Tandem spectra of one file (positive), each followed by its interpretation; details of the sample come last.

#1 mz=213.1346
55.0547 30 C4H7+
70.0653 69 C4H8N+
82.0653 114 C5H8N+
83.0492 8 C5H7O+
84.0810 31 C5H10N+
87.0440 14 C4H7O2+
88.0758 7 C4H10NO+
94.0650 9 C6H8N+
95.0604 32 C5H7N2+
96.0446 11 C5H6NO+
98.0601 9 C5H8NO+
100.0758 27 C5H10NO+
101.0595 45 C5H9O2+
110.0714 8 C5H8N3+
113.0709 9 C5H9N2O+
113.0820 64 C4H9N4+
114.0661 82 C4H8N3O+ loss of C5H9NO
116.0707 8
123.0916 30 C7H11N2+ loss of C2H6N2O2
124.0759 9 C7H10NO+ loss of C2H7N3O
125.0710 38 C6H9N2O+ loss of C3H8N2O
126.0553 12 C6H8NO2+ loss of C3H9N3
126.0911 12 C7H12NO+ loss of C2H5N3O
128.0817 14 C5H10N3O+ loss of C4H7NO
152.0706 20 C8H10NO2+ loss of CH7N3
153.1021 24 C8H13N2O+ loss of CH4N2O
168.0660 9
168.1130 12 C8H14N3O+ loss of CH3NO
170.0808 10
178.0981 10 C9H12N3O+ loss of H2O + NH3
194.0794 9
195.0772 14
195.1101 28
195.1265 114
196.1086 85 C9H14N3O2+ loss of NH3
213.1360 999 C9H17N4O2+ precursor
-> Ion formula C9H17N4O2+; adduct and structure open. Retention time: 24 s.

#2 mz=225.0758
74.9313 54
105.0339 75 C7H5O+
126.0551 110
146.1422 54
163.0753 111 C10H11O2+ loss of CH2O3
207.0654 398 C11H11O4+ loss of H2O
225.0754 999 C11H13O5+ precursor
-> Ion formula probably C11H13O5+. Retention time: 203 s.
Possible structures for C11H12O5 [M+H]+ (probability): 4-methoxy-3,5-dimethylphthalic acid, COc1c(C)cc(C(=O)O)c(C(=O)O)c1C 9%; Phomotone, COc1c(C)cc(CO)c2c1C(=O)OC2O 4%; none of these 87%

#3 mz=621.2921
124.0758 228 C7H10NO+
140.0706 362 C7H10NO2+
148.0758 722 C9H10NO+
151.8408 57
164.0708 623 C9H10NO2+
166.0855 611 C9H12NO2+
273.1600 75 C16H21N2O2+
279.1106 66
287.1388 269 C16H19N2O3+
291.1695 61 C16H23N2O3+
297.1230 402 C17H17N2O3+
298.1279 73
311.1383 999 C18H19N2O3+
312.1455 335
313.1539 701 C18H21N2O3+
337.1185 327 C19H17N2O4+
338.1273 241 C19H18N2O4+•
339.1335 612 C19H19N2O4+
436.2234 361 C25H30N3O4+
452.2168 350 C25H30N3O5+
453.2281 70
462.2015 330 C26H28N3O5+
478.1965 97 C26H28N3O6+
-> Likely formula C33H40N4O8 ([M+H]+, ion C33H41N4O8+). Retention time: 223 s.

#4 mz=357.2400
67.0545 11 C5H7+
81.0700 23 C6H9+
93.0697 11 C7H9+
95.0853 16 C7H11+
106.8889 10
107.0855 23 C8H11+
109.1011 26 C8H13+
119.0850 22 C9H11+
121.1012 36 C9H13+
121.9681 10
133.1009 13 C10H13+
135.1170 50 C10H15+
147.1169 21 C11H15+
148.1377 12
149.1321 26 C11H17+
152.0554 11
159.1169 14 C12H15+
160.1210 15
161.1324 54 C12H17+
163.1474 13 C12H19+
175.1484 14 C13H19+
187.1468 14
215.1788 23 C16H23+
221.1554 11
228.2850 14
247.1683 14 C16H23O2+
330.9312 11
339.2682 21
357.2401 999 C21H34NaO3+ precursor
-> Ion formula C21H34NaO3+; adduct and structure open. Another ion of the same compound would help confirm this. Retention time: 277 s.

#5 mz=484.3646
81.0699 46 C6H9+
133.1008 44 C10H13+
145.1010 44 C11H13+
196.1457 35
209.0185 36
239.1806 43
241.1948 79 C18H25+
296.7286 38
352.0477 36
367.2998 36
368.0088 34
413.3055 999 C27H41O3+ loss of H9NO3
414.3078 132
431.3153 388 C27H43O4+ loss of 2 H2O + NH3
432.3201 55
-> CC(CCCC(CO)C(=O)O)C1CCC2C3C(O)CC4CC(O)CCC4(C)C3CC(O)C12C or a close isomer (C27H46O6, [M+NH4]+). Retention time: 314 s.
Possible structures for C27H46O6 [M+NH4]+ (probability): CC(CCC(O)C(C)C(=O)O)C1CCC2C3C(O)CC4CC(O)CCC4(C)C3CC(O)C12C 24%; CC(CCCC(CO)C(=O)O)C1CCC2C3C(O)CC4CC(O)CCC4(C)C3CC(O)C12C 13%; CC(CC(O)CC(C)C1CCC2C3C(O)CC4CC(O)CCC4(C)C3CC(O)C12C)C(=O)O 4%; CC(CCCC(C)C1CCC2C3C(O)CC4CC(O)C(O)CC4(C)C3CC(O)C12C)C(=O)O 3%; none of these 56%

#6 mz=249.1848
55.0548 44 C4H7+
67.0546 45 C5H7+
69.0702 38 C5H9+
79.0544 109 C6H7+
81.0701 211 C6H9+
83.0856 77 C6H11+
93.0701 303 C7H9+
95.0856 310 C7H11+
97.0648 25
99.0439 30
105.0700 75 C8H9+
107.0855 380 C8H11+
109.1010 144 C8H13+
119.0858 95 C9H11+
121.1012 379 C9H13+
133.1011 189 C10H13+
135.0806 124 C9H11O+
135.1168 818 C10H15+
136.1197 32
147.1169 113 C11H15+
149.0959 90 C10H13O+
149.1328 154 C11H17+
153.0909 83 C9H13O2+ loss of C7H12
157.1006 38
167.1067 42 C10H15O2+ loss of C6H10
171.1160 28 C13H15+ loss of C3H10O2
175.1119 71 C12H15O+ loss of C4H10O
179.1069 113 C11H15O2+ loss of C5H10
187.1481 47
189.1278 25
189.1639 327 C14H21+ loss of C2H4O2
193.1217 141 C12H17O2+ loss of C4H8
203.1802 42 C15H23+ loss of CH2O2
213.1637 144 C16H21+ loss of 2 H2O
231.1745 193 C16H23O+ loss of H2O
249.1850 999 C16H25O2+ precursor
-> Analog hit: FA 18:3;O | [M+H-H2O]+ | delta -28.0313 | -C2H4. Ion formula C16H25O2+. Treat the relationship as a lead only. Retention time: 403 s.

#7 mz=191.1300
58.0656 31 C3H8N+
68.0497 26 C4H6N+
83.0605 36 C4H7N2+
97.0762 13 C5H9N2+ loss of C5H6N2
105.0701 33 C8H9+ loss of C2H6N4
107.0603 53 C6H7N2+ loss of C4H8N2
108.0558 31 C5H6N3+ loss of C5H9N
108.0806 31 C7H10N+ loss of C3H5N3
108.9042 74
109.0760 115 C6H9N2+ loss of C4H6N2
123.0918 33 C7H11N2+ loss of C3H4N2
124.0867 55 C6H10N3+ loss of C4H5N
132.0809 37 C9H10N+ loss of CH5N3
133.0648 70
133.0761 66 C8H9N2+ loss of C2H6N2
136.0874 23 C7H10N3+ loss of C3H5N
147.0916 23 C9H11N2+ loss of CH4N2
148.0867 175 C8H10N3+ loss of C2H5N
149.0706 28
149.0815 122 C7H9N4+ loss of C3H6
149.1073 117 C9H13N2+ loss of CH2N2
149.9308 32
150.0660 28
150.1023 171 C8H12N3+ loss of C2H3N
151.0861 29
151.0978 28 C7H11N4+ loss of C3H4
151.1104 75 C8H13N3+•
163.0976 25 C8H11N4+ loss of C2H4
164.1184 24 C9H14N3+ loss of HCN
173.0813 43
173.1078 33
174.0655 19
174.1021 60 C10H12N3+ loss of NH3
175.0866 31
175.1234 24
191.1294 999 C10H15N4+ precursor
-> Ion formula C10H15N4+; adduct and structure open. Retention time: 709 s.

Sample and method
Sample origin: Rattus norvegicus
Acquired on: Q Exactive
Extract: 50% MeOH
Setting: site MI
Material: cecum
Method: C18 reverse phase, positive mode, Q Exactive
Title: CMI - SEED - Cecum Metabolomics
Repository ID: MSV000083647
